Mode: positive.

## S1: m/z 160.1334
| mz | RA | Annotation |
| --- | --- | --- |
| 55.0547 | 9 | C4H7+ (loss of C4H11NO2) |
| 58.0656 | 2 | C3H8N+ (loss of C5H10O2) |
| 59.0496 | 1 |  |
| 60.0812 | 28 | C3H10N+ (loss of C5H8O2) |
| 61.0846 | 1 |  |
| 70.0655 | 3 | C4H8N+ (loss of C4H10O2) |
| 72.0447 | 1 |  |
| 72.0811 | 1 |  |
| 83.0493 | 4 | C5H7O+ (loss of C3H11NO) |
| 84.0445 | 1 |  |
| 84.0809 | 1 |  |
| 100.0757 | 3 | C5H10NO+ (loss of C3H8O) |
| 101.0598 | 40 | C5H9O2+ (loss of C3H9N) |
| 102.0631 | 2 |  |
| 102.0914 | 1 |  |
| 113.0711 | 1 |  |
| 114.0551 | 1 |  |
| 114.0915 | 2 | C6H12NO+ (loss of C2H6O) |
| 126.0915 | 2 | C7H12NO+ (loss of CH6O) |
| 143.1182 | 1 |  |
| 144.0658 | 1 |  |
| 144.1021 | 1 |  |
| 160.1333 | 100 | precursor |
ID: Ion formula C8H18NO2+; adduct and structure open. Elutes at 0.3 min.

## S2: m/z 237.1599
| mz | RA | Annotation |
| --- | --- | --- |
| 55.0548 | 31 | C4H7+ (loss of C9H14N2O2) |
| 59.0496 | 6 | C3H7O+ (loss of C10H14N2O) |
| 83.0494 | 10 | C5H7O+ (loss of C8H14N2O) |
| 87.0443 | 3 |  |
| 89.0599 | 3 |  |
| 101.0599 | 62 | C5H9O2+ (loss of C8H12N2) |
| 102.0632 | 4 |  |
| 118.0865 | 2 |  |
| 132.0812 | 3 |  |
| 135.0444 | 2 |  |
| 137.1077 | 78 | C8H13N2+ (loss of C5H8O2) |
| 138.0553 | 21 | C7H8NO2+ (loss of C6H13N) |
| 138.1111 | 7 |  |
| 149.0713 | 2 |  |
| 178.0865 | 2 |  |
| 192.1021 | 4 | C11H14NO2+ (loss of C2H7N) |
| 193.1341 | 2 |  |
| 194.1181 | 2 |  |
| 220.0966 | 2 |  |
| 221.1285 | 3 |  |
| 237.1599 | 100 | precursor |
ID: Ion formula C13H21N2O2+; adduct and structure open. Elutes at 1.0 min.

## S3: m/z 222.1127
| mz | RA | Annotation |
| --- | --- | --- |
| 58.0656 | 44 | C3H8N+ (loss of C9H8O3) |
| 59.0734 | 4 |  |
| 71.0494 | 3 | C4H7O+ (loss of C8H9NO2) |
| 73.0287 | 5 | C3H5O2+ (loss of C9H11NO) |
| 79.0543 | 3 | C6H7+ (loss of C6H9NO3) |
| 81.0700 | 3 | C6H9+ (loss of C6H7NO3) |
| 91.0543 | 15 | C7H7+ (loss of C5H9NO3) |
| 91.8917 | 4 |  |
| 93.0700 | 10 | C7H9+ (loss of C5H7NO3) |
| 101.0598 | 5 | C5H9O2+ (loss of C7H7NO) |
| 113.9639 | 3 |  |
| 119.0495 | 43 | C8H7O+ (loss of C4H9NO2) |
| 120.0528 | 4 |  |
| 121.0651 | 14 | C8H9O+ (loss of C4H7NO2) |
| 124.0759 | 7 | C7H10NO+ (loss of C5H6O2) |
| 126.0553 | 5 | C6H8NO2+ (loss of C6H8O) |
| 134.0604 | 32 | C8H8NO+ (loss of C4H8O2) |
| 135.0443 | 10 | C8H7O2+ (loss of C4H9NO) |
| 138.0553 | 11 | C7H8NO2+ (loss of C5H8O) |
| 141.0911 | 4 | C8H13O2+ (loss of C4H3NO) |
| 155.9749 | 6 |  |
| 159.9691 | 3 |  |
| 163.0391 | 10 | C9H7O3+ (loss of C3H9N) |
| 165.0548 | 20 | C9H9O3+ (loss of C3H7N) |
| 176.1072 | 8 | C11H14NO+ (loss of CH2O2) |
| 177.1390 | 6 |  |
| 177.9566 | 6 |  |
| 178.1228 | 45 | C11H16NO+ (loss of CO2) |
| 179.1264 | 8 |  |
| 200.9731 | 6 |  |
| 204.0771 | 13 |  |
| 204.0865 | 4 |  |
| 204.1020 | 3 | C12H14NO2+ (loss of H2O) |
| 205.0974 | 6 |  |
| 206.0805 | 4 |  |
| 222.1127 | 100 | precursor |
ID: Ion formula C12H16NO3+; adduct and structure open. Elutes at 0.8 min.

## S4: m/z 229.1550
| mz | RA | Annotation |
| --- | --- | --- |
| 58.0656 | 1 | C3H8N+ (loss of C8H13NO3) |
| 60.0812 | 3 | C3H10N+ (loss of C8H11NO3) |
| 69.0338 | 1 | C4H5O+ (loss of C7H16N2O2) |
| 70.0654 | 8 | C4H8N+ (loss of C7H13NO3) |
| 72.0811 | 6 | C4H10N+ (loss of C7H11NO3) |
| 81.0337 | 3 | C5H5O+ (loss of C6H16N2O2) |
| 83.0493 | 2 | C5H7O+ (loss of C6H14N2O2) |
| 84.0445 | 3 | C4H6NO+ (loss of C7H15NO2) |
| 86.0601 | 5 | C4H8NO+ (loss of C7H13NO2) |
| 86.0965 | 2 | C5H12N+ (loss of C6H9NO3) |
| 87.0442 | 2 | C4H7O2+ (loss of C7H14N2O) |
| 97.0285 | 1 | C5H5O2+ (loss of C6H16N2O) |
| 98.0601 | 5 | C5H8NO+ (loss of C6H13NO2) |
| 99.0441 | 2 | C5H7O2+ (loss of C6H14N2O) |
| 111.0442 | 7 | C6H7O2+ (loss of C5H14N2O) |
| 114.0552 | 2 | C5H8NO2+ (loss of C6H13NO) |
| 114.0664 | 2 |  |
| 118.0864 | 3 | C5H12NO2+ (loss of C6H9NO) |
| 124.0760 | 2 | C7H10NO+ (loss of C4H11NO2) |
| 127.0868 | 2 | C6H11N2O+ (loss of C5H10O2) |
| 142.0865 | 13 | C7H12NO2+ (loss of C4H9NO) |
| 142.1229 | 3 | C8H16NO+ (loss of C3H5NO2) |
| 151.0868 | 1 | C8H11N2O+ (loss of C3H10O2) |
| 170.0814 | 1 | C8H12NO3+ (loss of C3H9N) |
| 175.0868 | 2 |  |
| 182.0816 | 3 |  |
| 183.1131 | 3 | C9H15N2O2+ (loss of C2H6O) |
| 184.1084 | 1 |  |
| 193.0976 | 4 |  |
| 194.0817 | 4 |  |
| 198.0876 | 1 |  |
| 211.1080 | 6 |  |
| 211.1444 | 7 | C11H19N2O2+ (loss of H2O) |
| 212.0920 | 3 |  |
| 212.1032 | 2 |  |
| 229.1548 | 100 | precursor |
ID: C11H21N2O3+; most likely C11H20N2O3 as [M+H]+. No structure assigned. Elutes at 0.4 min.

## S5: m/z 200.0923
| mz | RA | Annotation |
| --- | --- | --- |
| 67.0546 | 5 | C5H7+ (loss of C4H7NO4) |
| 70.0655 | 5 | C4H8N+ (loss of C5H6O4) |
| 71.0494 | 8 | C4H7O+ (loss of C5H7NO3) |
| 81.0700 | 6 | C6H9+ (loss of C3H5NO4) |
| 93.0700 | 7 | C7H9+ (loss of C2H5NO4) |
| 95.0492 | 19 | C6H7O+ (loss of C3H7NO3) |
| 95.0856 | 6 | C7H11+ (loss of C2H3NO4) |
| 97.0649 | 5 | C6H9O+ (loss of C3H5NO3) |
| 98.0602 | 8 | C5H8NO+ (loss of C4H6O3) |
| 99.0441 | 10 | C5H7O2+ (loss of C4H7NO2) |
| 109.0650 | 12 | C7H9O+ (loss of C2H5NO3) |
| 111.0806 | 9 | C7H11O+ (loss of C2H3NO3) |
| 112.0758 | 19 | C6H10NO+ (loss of C3H4O3) |
| 113.0598 | 6 | C6H9O2+ (loss of C3H5NO2) |
| 114.0665 | 5 |  |
| 119.0858 | 8 |  |
| 123.0443 | 28 | C7H7O2+ (loss of C2H7NO2) |
| 125.0599 | 5 | C7H9O2+ (loss of C2H5NO2) |
| 126.0552 | 5 | C6H8NO2+ (loss of C3H6O2) |
| 128.9510 | 11 |  |
| 131.9745 | 6 |  |
| 137.0601 | 43 | C8H9O2+ (loss of CH5NO2) |
| 137.0963 | 8 |  |
| 139.0758 | 8 | C8H11O2+ (loss of CH3NO2) |
| 146.9617 | 5 |  |
| 154.0866 | 9 | C8H12NO2+ (loss of CH2O2) |
| 155.0705 | 13 | C8H11O3+ (loss of CH3NO) |
| 156.1021 | 26 | C8H14NO2+ (loss of CO2) |
| 165.0548 | 100 | C9H9O3+ (loss of H2O + NH3) |
| 165.0913 | 5 |  |
| 166.0581 | 10 |  |
| 182.0815 | 9 | C9H12NO3+ (loss of H2O) |
| 183.0656 | 100 | C9H11O4+ (loss of NH3) |
| 183.1020 | 7 |  |
| 184.0686 | 10 |  |
| 200.0923 | 25 | precursor |
ID: Ion formula C9H14NO4+; adduct and structure open. Elutes at 0.9 min.

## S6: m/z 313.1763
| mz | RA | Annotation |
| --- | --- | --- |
| 55.0547 | 2 | C4H7+ |
| 70.0654 | 3 | C4H8N+ |
| 72.0811 | 2 | C4H10N+ |
| 82.0652 | 1 | C5H8N+ |
| 83.0492 | 1 | C5H7O+ |
| 90.0551 | 1 | C3H8NO2+ |
| 91.0216 | 1 |  |
| 91.8903 | 1 |  |
| 95.0605 | 4 | C5H7N2+ |
| 101.0599 | 6 | C5H9O2+ |
| 110.0714 | 1 |  |
| 110.8651 | 1 |  |
| 112.0870 | 1 |  |
| 113.0711 | 2 | C5H9N2O+ |
| 116.0708 | 6 | C5H10NO2+ (loss of C10H15NO3) |
| 130.0506 | 1 |  |
| 149.0599 | 7 | C9H9O2+ (loss of C6H16N2O3) |
| 151.0491 | 1 |  |
| 161.9866 | 1 |  |
| 169.1337 | 2 | C9H17N2O+ (loss of C6H8O4) |
| 171.1493 | 2 | C9H19N2O+ (loss of C6H6O4) |
| 195.1134 | 15 | C10H15N2O2+ (loss of C5H10O3) |
| 195.8615 | 1 |  |
| 196.0973 | 1 | C10H14NO3+ (loss of C5H11NO2) |
| 196.1166 | 2 |  |
| 197.1287 | 1 | C10H17N2O2+ (loss of C5H8O3) |
| 199.1446 | 2 | C10H19N2O2+ (loss of C5H6O3) |
| 213.1238 | 10 | C10H17N2O3+ (loss of C5H8O2) |
| 214.1277 | 1 |  |
| 226.1959 | 1 |  |
| 295.1654 | 1 | C15H23N2O4+ (loss of H2O) |
| 297.1308 | 1 |  |
| 313.1760 | 100 | precursor |
ID: Best ion formula, uncertain: C15H25N2O5+. Another ion of the same compound would help confirm this. Elutes at 1.1 min.

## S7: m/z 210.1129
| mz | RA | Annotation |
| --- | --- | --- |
| 55.0548 | 33 | C4H7+ (loss of C7H9NO3) |
| 59.0497 | 7 | C3H7O+ (loss of C8H9NO2) |
| 83.0493 | 10 | C5H7O+ (loss of C6H9NO2) |
| 85.0287 | 2 |  |
| 87.0442 | 6 | C4H7O2+ (loss of C7H9NO) |
| 101.0599 | 60 | C5H9O2+ (loss of C6H7NO) |
| 102.0631 | 3 |  |
| 105.0337 | 4 | C7H5O+ (loss of C4H11NO2) |
| 109.0762 | 6 |  |
| 110.0603 | 90 | C6H8NO+ (loss of C5H8O2) |
| 111.0554 | 4 |  |
| 111.0636 | 5 |  |
| 112.0395 | 9 | C5H6NO2+ (loss of C6H10O) |
| 123.0921 | 2 |  |
| 126.0553 | 4 | C6H8NO2+ (loss of C5H8O) |
| 146.0604 | 2 |  |
| 147.0478 | 12 |  |
| 149.0599 | 6 | C9H9O2+ (loss of C2H7NO) |
| 152.0707 | 4 | C8H10NO2+ (loss of C3H6O) |
| 164.0707 | 5 | C9H10NO2+ (loss of C2H6O) |
| 164.1073 | 2 |  |
| 165.0583 | 3 |  |
| 166.0865 | 5 | C9H12NO2+ (loss of C2H4O) |
| 170.9965 | 3 |  |
| 182.0816 | 2 |  |
| 189.0074 | 7 |  |
| 191.1184 | 2 |  |
| 192.0657 | 4 |  |
| 192.1024 | 4 | C11H14NO2+ (loss of H2O) |
| 193.0978 | 5 |  |
| 194.0820 | 5 | C10H12NO3+ (loss of CH4) |
| 194.0912 | 3 |  |
| 210.1129 | 100 | precursor |
ID: Ion formula C11H16NO3+; adduct and structure open. Elutes at 0.5 min.

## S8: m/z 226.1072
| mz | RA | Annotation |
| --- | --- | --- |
| 55.0548 | 13 | C4H7+ (loss of C7H9NO4) |
| 59.0497 | 2 |  |
| 70.0654 | 3 | C4H8N+ (loss of C7H8O4) |
| 79.0543 | 1 |  |
| 81.0700 | 2 |  |
| 83.0494 | 6 | C5H7O+ (loss of C6H9NO3) |
| 87.0440 | 1 |  |
| 90.9767 | 5 |  |
| 93.0700 | 2 |  |
| 95.0492 | 2 |  |
| 101.0599 | 24 | C5H9O2+ (loss of C6H7NO2) |
| 102.0632 | 1 |  |
| 107.0493 | 1 |  |
| 107.0855 | 1 |  |
| 109.1013 | 1 |  |
| 116.0710 | 4 | C5H10NO2+ (loss of C6H6O2) |
| 120.0809 | 2 |  |
| 123.0805 | 1 |  |
| 125.0599 | 2 | C7H9O2+ (loss of C4H7NO2) |
| 126.0553 | 54 | C6H8NO2+ (loss of C5H8O2) |
| 127.0586 | 3 |  |
| 149.0962 | 1 |  |
| 153.0549 | 19 | C8H9O3+ (loss of C3H7NO) |
| 155.0703 | 1 |  |
| 167.0707 | 4 | C9H11O3+ (loss of C2H5NO) |
| 169.0497 | 11 | C8H9O4+ (loss of C3H7N) |
| 170.0575 | 3 |  |
| 180.1024 | 1 |  |
| 181.1336 | 1 |  |
| 195.0654 | 1 |  |
| 207.1132 | 3 |  |
| 208.0973 | 2 |  |
| 209.0807 | 1 |  |
| 209.0923 | 1 |  |
| 209.1284 | 2 |  |
| 226.1074 | 100 | precursor |
ID: C11H16NO4+; most likely C11H15NO4 as [M+H]+. No structure assigned. Elutes at 1.0 min.
Possible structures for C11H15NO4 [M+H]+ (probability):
  5-(3-hydroxy-2-methyl-4-oxo-1-pyridinyl)pentanoic acid, Cc1c(O)c(=O)ccn1CCCCC(=O)O: 0.17
  something else: 0.83

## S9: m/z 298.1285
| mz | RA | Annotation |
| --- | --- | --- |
| 55.0547 | 4 | C4H7+ |
| 70.0654 | 5 | C4H8N+ |
| 87.0316 | 5 |  |
| 87.0442 | 11 | C4H7O2+ |
| 91.0543 | 9 | C7H7+ |
| 101.0599 | 6 | C5H9O2+ (loss of C9H11NO4) |
| 105.0699 | 4 | C8H9+ (loss of C6H11NO6) |
| 108.0447 | 5 | C6H6NO+ (loss of C8H14O5) |
| 120.0810 | 38 | C8H10N+ (loss of C6H10O6) |
| 130.0655 | 5 | C9H8N+ (loss of C5H12O6) |
| 131.0580 | 18 |  |
| 132.0810 | 19 | C9H10N+ (loss of C5H10O6) |
| 144.0808 | 10 | C10H10N+ (loss of C4H10O6) |
| 156.0808 | 6 | C11H10N+ (loss of C3H10O6) |
| 166.0866 | 12 | C9H12NO2+ (loss of C5H8O4) |
| 178.0867 | 8 | C10H12NO2+ (loss of C4H8O4) |
| 179.0817 | 4 |  |
| 194.0816 | 6 | C10H12NO3+ (loss of C4H8O3) |
| 197.0385 | 4 |  |
| 198.0922 | 11 | C13H12NO+ (loss of CH8O5) |
| 216.1022 | 11 | C13H14NO2+ (loss of CH6O4) |
| 221.0923 | 5 |  |
| 222.0765 | 9 | C11H12NO4+ (loss of C3H8O2) |
| 234.1127 | 88 | C13H16NO3+ (loss of CH2O2 + H2O) |
| 235.1165 | 13 |  |
| 239.1028 | 7 |  |
| 244.0969 | 4 | C14H14NO3+ (loss of 3 H2O) |
| 246.0760 | 5 | C13H12NO4+ (loss of CH8O2) |
| 252.1230 | 10 | C13H18NO4+ (loss of CH2O2) |
| 262.1075 | 45 | C14H16NO4+ (loss of 2 H2O) |
| 263.1115 | 6 |  |
| 264.0866 | 11 | C13H14NO5+ (loss of CH6O) |
| 279.1337 | 8 |  |
| 280.1181 | 100 | C14H18NO5+ (loss of H2O) |
| 281.1220 | 19 |  |
| 298.1277 | 10 | precursor |
ID: C14H20NO6+; most likely C14H19NO6 as [M+H]+. No structure assigned. Likely class: Carboxylic acids and derivatives. Elutes at 0.7 min.
Possible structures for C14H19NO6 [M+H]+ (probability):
  O=C(O)C(Cc1ccccc1)NCC1(O)OCC(O)C1O: 0.24
  O=C(O)C(Cc1ccccc1)NCC(=O)C(O)C(O)CO: 0.19
  something else: 0.57

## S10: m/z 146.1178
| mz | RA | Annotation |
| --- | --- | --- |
| 55.0548 | 16 | C4H7+ (loss of C3H9NO2) |
| 59.0496 | 3 | C3H7O+ (loss of C4H9NO) |
| 60.0812 | 4 | C3H10N+ (loss of C4H6O2) |
| 83.0493 | 6 | C5H7O+ (loss of C2H9NO) |
| 84.0445 | 25 | C4H6NO+ (loss of C3H10O) |
| 84.0809 | 34 | C5H10N+ (loss of C2H6O2) |
| 87.0442 | 10 | C4H7O2+ (loss of C3H9N) |
| 100.1121 | 3 | C6H14N+ (loss of CH2O2) |
| 101.0598 | 56 | C5H9O2+ (loss of C2H7N) |
| 102.0551 | 7 | C4H8NO2+ (loss of C3H8) |
| 102.0632 | 3 |  |
| 128.1072 | 17 | C7H14NO+ (loss of H2O) |
| 129.1105 | 1 |  |
| 130.0502 | 10 |  |
| 130.0866 | 10 | C6H12NO2+ (loss of CH4) |
| 146.1178 | 100 | precursor |
ID: Ion formula C7H16NO2+; adduct and structure open. Elutes at 0.3 min.

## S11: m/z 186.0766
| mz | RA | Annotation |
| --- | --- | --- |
| 70.0654 | 2 |  |
| 84.0445 | 6 | C4H6NO+ (loss of C4H6O3) |
| 86.0965 | 6 | C5H12N+ (loss of C3O4) |
| 112.0758 | 22 | C6H10NO+ (loss of C2H2O3) |
| 114.1279 | 6 |  |
| 116.0708 | 6 | C5H10NO2+ (loss of C3H2O2) |
| 126.0552 | 3 |  |
| 128.0708 | 2 |  |
| 137.0713 | 2 |  |
| 138.0553 | 3 |  |
| 140.0709 | 100 | C7H10NO2+ (loss of CH2O2) |
| 141.0742 | 8 |  |
| 142.1229 | 11 |  |
| 168.0657 | 2 |  |
| 170.0813 | 7 |  |
| 186.0764 | 11 | precursor |
ID: Ion formula C8H12NO4+; adduct and structure open. Elutes at 0.4 min.
Possible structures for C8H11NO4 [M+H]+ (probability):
  1-(2-oxopropanoyl)pyrrolidine-2-carboxylic acid, CC(=O)C(=O)N1CCCC1C(=O)O: 0.23
  something else: 0.77

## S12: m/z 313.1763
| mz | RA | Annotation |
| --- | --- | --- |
| 70.0654 | 21 | C4H8N+ |
| 71.0688 | 1 |  |
| 83.0495 | 1 | C5H7O+ |
| 83.0606 | 3 | C4H7N2+ |
| 84.0809 | 2 | C5H10N+ |
| 85.0285 | 1 | C4H5O2+ |
| 86.0603 | 1 | C4H8NO+ |
| 86.0968 | 1 | C5H12N+ |
| 87.0442 | 3 | C4H7O2+ |
| 90.0550 | 2 | C3H8NO2+ |
| 91.8915 | 1 |  |
| 100.0760 | 2 | C5H10NO+ |
| 101.0598 | 4 | C5H9O2+ |
| 105.0337 | 2 | C7H5O+ |
| 116.0709 | 8 | C5H10NO2+ (loss of C10H15NO3) |
| 149.0599 | 10 | C9H9O2+ (loss of C6H16N2O3) |
| 153.0919 | 1 | C9H13O2+ (loss of C6H12N2O3) |
| 154.0868 | 1 | C8H12NO2+ (loss of C7H13NO3) |
| 167.1185 | 2 | C9H15N2O+ (loss of C6H10O4) |
| 169.1337 | 17 | C9H17N2O+ (loss of C6H8O4) |
| 170.0273 | 1 |  |
| 170.1375 | 3 |  |
| 183.1131 | 2 | C9H15N2O2+ (loss of C6H10O3) |
| 187.1082 | 3 | C8H15N2O3+ (loss of C7H10O2) |
| 188.1036 | 1 |  |
| 195.1138 | 1 | C10H15N2O2+ (loss of C5H10O3) |
| 197.1290 | 12 | C10H17N2O2+ (loss of C5H8O3) |
| 198.1322 | 2 |  |
| 213.1235 | 4 | C10H17N2O3+ (loss of C5H8O2) |
| 267.1705 | 22 | C14H23N2O3+ (loss of CH2O2) |
| 268.0983 | 1 |  |
| 268.1740 | 3 |  |
| 271.1650 | 2 | C13H23N2O4+ (loss of C2H2O) |
| 294.1339 | 2 |  |
| 296.1132 | 1 |  |
| 313.1760 | 100 | precursor |
ID: Best ion formula, uncertain: C15H25N2O5+. Another ion of the same compound would help confirm this. Elutes at 0.9 min.

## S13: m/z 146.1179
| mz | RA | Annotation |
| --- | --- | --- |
| 55.0547 | 13 | C4H7+ (loss of C3H9NO2) |
| 56.0499 | 2 |  |
| 59.0496 | 2 | C3H7O+ (loss of C4H9NO) |
| 60.0812 | 4 | C3H10N+ (loss of C4H6O2) |
| 72.0810 | 2 | C4H10N+ (loss of C3H6O2) |
| 81.0336 | 1 |  |
| 82.0653 | 1 |  |
| 83.0493 | 7 | C5H7O+ (loss of C2H9NO) |
| 84.0445 | 45 | C4H6NO+ (loss of C3H10O) |
| 84.0809 | 53 | C5H10N+ (loss of C2H6O2) |
| 85.0286 | 1 |  |
| 85.0649 | 2 |  |
| 85.0843 | 1 |  |
| 86.0602 | 4 | C4H8NO+ (loss of C3H8O) |
| 86.0966 | 4 | C5H12N+ (loss of C2H4O2) |
| 87.0441 | 10 | C4H7O2+ (loss of C3H9N) |
| 88.0394 | 2 |  |
| 100.0758 | 3 | C5H10NO+ (loss of C2H6O) |
| 100.1121 | 12 | C6H14N+ (loss of CH2O2) |
| 101.0598 | 47 | C5H9O2+ (loss of C2H7N) |
| 102.0551 | 14 | C4H8NO2+ (loss of C3H8) |
| 102.0631 | 3 |  |
| 104.0707 | 1 |  |
| 119.0530 | 1 |  |
| 123.9646 | 4 |  |
| 127.0949 | 1 |  |
| 128.0708 | 2 |  |
| 128.1072 | 18 | C7H14NO+ (loss of H2O) |
| 129.1106 | 2 |  |
| 130.0502 | 22 |  |
| 130.0866 | 20 | C6H12NO2+ (loss of CH4) |
| 146.1178 | 100 | precursor |
ID: Ion formula C7H16NO2+; adduct and structure open. Elutes at 0.6 min.

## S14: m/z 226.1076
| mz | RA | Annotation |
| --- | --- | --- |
| 55.0547 | 26 | C4H7+ (loss of C7H9NO4) |
| 59.0496 | 4 | C3H7O+ (loss of C8H9NO3) |
| 83.0493 | 10 | C5H7O+ (loss of C6H9NO3) |
| 101.0598 | 62 | C5H9O2+ (loss of C6H7NO2) |
| 102.0632 | 4 |  |
| 108.0445 | 55 | C6H6NO+ (loss of C5H10O3) |
| 109.0479 | 3 |  |
| 111.0442 | 3 |  |
| 116.0708 | 2 |  |
| 122.0602 | 2 |  |
| 126.0552 | 83 | C6H8NO2+ (loss of C5H8O2) |
| 127.0585 | 6 |  |
| 127.0868 | 7 |  |
| 167.0704 | 9 | C9H11O3+ (loss of C2H5NO) |
| 177.0549 | 3 |  |
| 208.0972 | 28 | C11H14NO3+ (loss of H2O) |
| 209.1006 | 3 |  |
| 211.1443 | 2 |  |
| 226.1075 | 100 | precursor |
ID: Ion formula C11H16NO4+; adduct and structure open. Elutes at 0.4 min.

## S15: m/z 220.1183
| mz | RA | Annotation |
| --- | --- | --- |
| 57.0704 | 2 | C4H9+ (loss of C5H9NO5) |
| 58.0656 | 2 |  |
| 59.0497 | 3 | C3H7O+ (loss of C6H11NO4) |
| 69.0703 | 3 | C5H9+ (loss of C4H9NO5) |
| 72.0447 | 8 | C3H6NO+ (loss of C6H12O4) |
| 73.0287 | 2 | C3H5O2+ (loss of C6H13NO3) |
| 85.0650 | 7 | C5H9O+ (loss of C4H9NO4) |
| 86.0966 | 4 | C5H12N+ (loss of C4H6O5) |
| 90.0551 | 100 | C3H8NO2+ (loss of C6H10O3) |
| 91.0584 | 3 |  |
| 95.0493 | 4 | C6H7O+ (loss of C3H11NO4) |
| 98.0238 | 7 | C4H4NO2+ (loss of C5H14O3) |
| 103.0754 | 7 | C5H11O2+ from *C(O)C(C)(C)CO |
| 116.0345 | 15 | C4H6NO3+ from *C(=O)NCCC(=O)O |
| 119.0494 | 3 |  |
| 124.0760 | 11 | C7H10NO+ (loss of C2H8O4) |
| 136.0622 | 3 |  |
| 138.0554 | 4 |  |
| 142.0866 | 6 | C7H12NO2+ (loss of C2H6O3) |
| 156.1023 | 2 | C8H14NO2+ (loss of CH2O2 + H2O) |
| 160.0971 | 2 | C7H14NO3+ from *CNC(=O)C(O)C(C)(C)CO |
| 166.0864 | 3 | C9H12NO2+ (loss of 3 H2O) |
| 174.1127 | 4 | C8H16NO3+ (loss of CH2O2) |
| 184.0973 | 22 | C9H14NO3+ (loss of 2 H2O) |
| 185.1010 | 3 |  |
| 202.1079 | 33 | C9H16NO4+ (loss of H2O) |
| 203.1112 | 3 |  |
| 220.1183 | 39 | precursor |
ID: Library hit: pantothenic acid; C9H17NO5; [M+H]+; C(O)(C(=O)NCCC(=O)O)C(C)(C)CO. Belongs to Organic oxygen compounds / Organooxygen compounds. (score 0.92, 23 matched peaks). Elutes at 0.7 min.

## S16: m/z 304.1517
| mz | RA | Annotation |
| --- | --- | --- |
| 55.0547 | 6 | C4H7+ |
| 69.0703 | 5 | C5H9+ |
| 72.0812 | 5 | C4H10N+ |
| 84.0445 | 6 | C4H6NO+ |
| 84.0810 | 6 | C5H10N+ |
| 86.0966 | 100 | C5H12N+ |
| 87.0998 | 4 |  |
| 88.0394 | 11 | C3H6NO2+ |
| 100.0759 | 6 | C5H10NO+ |
| 101.0600 | 19 | C5H9O2+ |
| 101.0711 | 18 | C4H9N2O+ |
| 105.0701 | 3 |  |
| 111.1170 | 4 | C8H15+ (loss of C4H7N3O6) |
| 114.0553 | 5 | C5H8NO2+ (loss of C7H14N2O4) |
| 121.0651 | 5 | C8H9O+ (loss of C4H13N3O5) |
| 127.0505 | 91 | C5H7N2O2+ (loss of C7H15NO4) |
| 128.0536 | 5 |  |
| 130.0865 | 4 |  |
| 132.1022 | 90 | C6H14NO2+ (loss of C6H8N2O4) |
| 133.1055 | 5 |  |
| 142.0868 | 3 |  |
| 143.1184 | 7 | C7H15N2O+ (loss of C5H7NO5) |
| 145.0610 | 31 | C5H9N2O3+ (loss of C7H13NO3) |
| 146.0641 | 3 |  |
| 156.0659 | 5 | C7H10NO3+ (loss of C5H12N2O3) |
| 158.0449 | 10 | C6H8NO4+ (loss of C6H14N2O2) |
| 173.0560 | 29 | C6H9N2O4+ (loss of C6H13NO2) |
| 183.1135 | 4 |  |
| 186.0401 | 9 | C7H8NO5+ (loss of C5H14N2O) |
| 187.0870 | 13 | C11H11N2O+ (loss of CH11NO5) |
| 189.1234 | 4 | C8H17N2O3+ (loss of C4H5NO3) |
| 201.1243 | 4 | C9H17N2O3+ (loss of C3H5NO3) |
| 204.0507 | 8 | C7H10NO6+ (loss of C5H12N2) |
| 218.1180 | 8 |  |
| 240.1348 | 6 | C11H18N3O3+ (loss of CH2O2 + H2O) |
| 247.1295 | 5 | C10H19N2O5+ (loss of C2H3NO) |
ID: C12H22N3O6+; most likely C12H21N3O6 as [M+H]+. No structure assigned. Elutes at 0.7 min.
Possible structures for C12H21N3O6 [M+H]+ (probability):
  Gly-Asp-Leu, CC(C)CC(NC(=O)C(CC(=O)O)NC(=O)CN)C(=O)O: 0.10
  something else: 0.90

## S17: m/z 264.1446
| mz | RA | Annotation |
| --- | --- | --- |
| 55.0548 | 8 | C4H7+ |
| 69.0340 | 14 | C4H5O+ (loss of C7H17NO5) |
| 73.0109 | 13 |  |
| 83.0493 | 10 | C5H7O+ (loss of C6H15NO5) |
| 84.0810 | 11 | C5H10N+ (loss of C6H12O6) |
| 86.0966 | 26 | C5H12N+ (loss of C6H10O6) |
| 90.0551 | 47 | C3H8NO2+ (loss of C8H14O4) |
| 99.0441 | 30 | C5H7O2+ (loss of C6H15NO4) |
| 100.0758 | 17 | C5H10NO+ (loss of C6H12O5) |
| 101.0598 | 22 | C5H9O2+ (loss of C6H13NO4) |
| 104.0708 | 9 | C4H10NO2+ (loss of C7H12O4) |
| 112.0758 | 15 | C6H10NO+ (loss of C5H12O5) |
| 120.0811 | 16 | C8H10N+ (loss of C3H12O6) |
| 122.0715 | 80 |  |
| 130.0865 | 10 | C6H12NO2+ (loss of C5H10O4) |
| 131.0581 | 13 |  |
| 136.0760 | 8 | C8H10NO+ (loss of C3H12O5) |
| 138.0920 | 8 | C8H12NO+ (loss of C3H10O5) |
| 144.0482 | 17 |  |
| 156.1022 | 14 | C8H14NO2+ (loss of C3H8O4) |
| 166.0865 | 22 | C9H12NO2+ (loss of C2H10O4) |
| 174.1130 | 8 | C8H16NO3+ (loss of C3H6O3) |
| 182.1179 | 17 | C10H16NO2+ (loss of CH6O4) |
| 184.0976 | 12 | C9H14NO3+ (loss of C2H8O3) |
| 200.1287 | 100 | C10H18NO3+ (loss of CH2O2 + H2O) |
| 201.1319 | 12 |  |
| 202.1079 | 22 | C9H16NO4+ (loss of C2H6O2) |
| 218.0930 | 9 |  |
| 218.1388 | 25 | C10H20NO4+ (loss of CH2O2) |
| 220.1182 | 91 | C9H18NO5+ (loss of C2H4O) |
| 228.1233 | 48 | C11H18NO4+ (loss of 2 H2O) |
| 246.1339 | 97 | C11H20NO5+ (loss of H2O) |
| 247.1079 | 49 |  |
| 247.1371 | 12 |  |
| 248.1129 | 12 |  |
| 264.1444 | 8 | precursor |
ID: Best ion formula, uncertain: C11H22NO6+. Elutes at 0.6 min.

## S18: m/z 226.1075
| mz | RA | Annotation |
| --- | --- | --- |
| 55.0548 | 17 | C4H7+ (loss of C7H9NO4) |
| 59.0496 | 3 | C3H7O+ (loss of C8H9NO3) |
| 82.0653 | 3 | C5H8N+ (loss of C6H8O4) |
| 83.0493 | 5 | C5H7O+ (loss of C6H9NO3) |
| 101.0599 | 28 | C5H9O2+ (loss of C6H7NO2) |
| 102.0632 | 2 |  |
| 126.0553 | 54 | C6H8NO2+ (loss of C5H8O2) |
| 127.0393 | 2 |  |
| 127.0585 | 3 |  |
| 163.1232 | 2 |  |
| 166.0866 | 2 |  |
| 191.1183 | 1 |  |
| 207.1131 | 1 |  |
| 208.0973 | 3 | C11H14NO3+ (loss of H2O) |
| 209.1288 | 5 |  |
| 226.1076 | 100 | precursor |
ID: C11H16NO4+; most likely C11H15NO4 as [M+H]+. No structure assigned. Elutes at 0.8 min.
Possible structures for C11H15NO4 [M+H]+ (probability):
  5-(3-hydroxy-2-methyl-4-oxo-1-pyridinyl)pentanoic acid, Cc1c(O)c(=O)ccn1CCCCC(=O)O: 0.17
  Cc1cc(O)cc(=O)n1CCCCC(=O)O (in silico): 0.06
  something else: 0.77

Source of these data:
Organism: Homo sapiens
MS platform: Q Exactive
Study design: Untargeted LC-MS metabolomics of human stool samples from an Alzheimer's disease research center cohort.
Run details: material: stool
Study: U19 Stanford ADRC Samples
Tags: metabolomics, stool samples
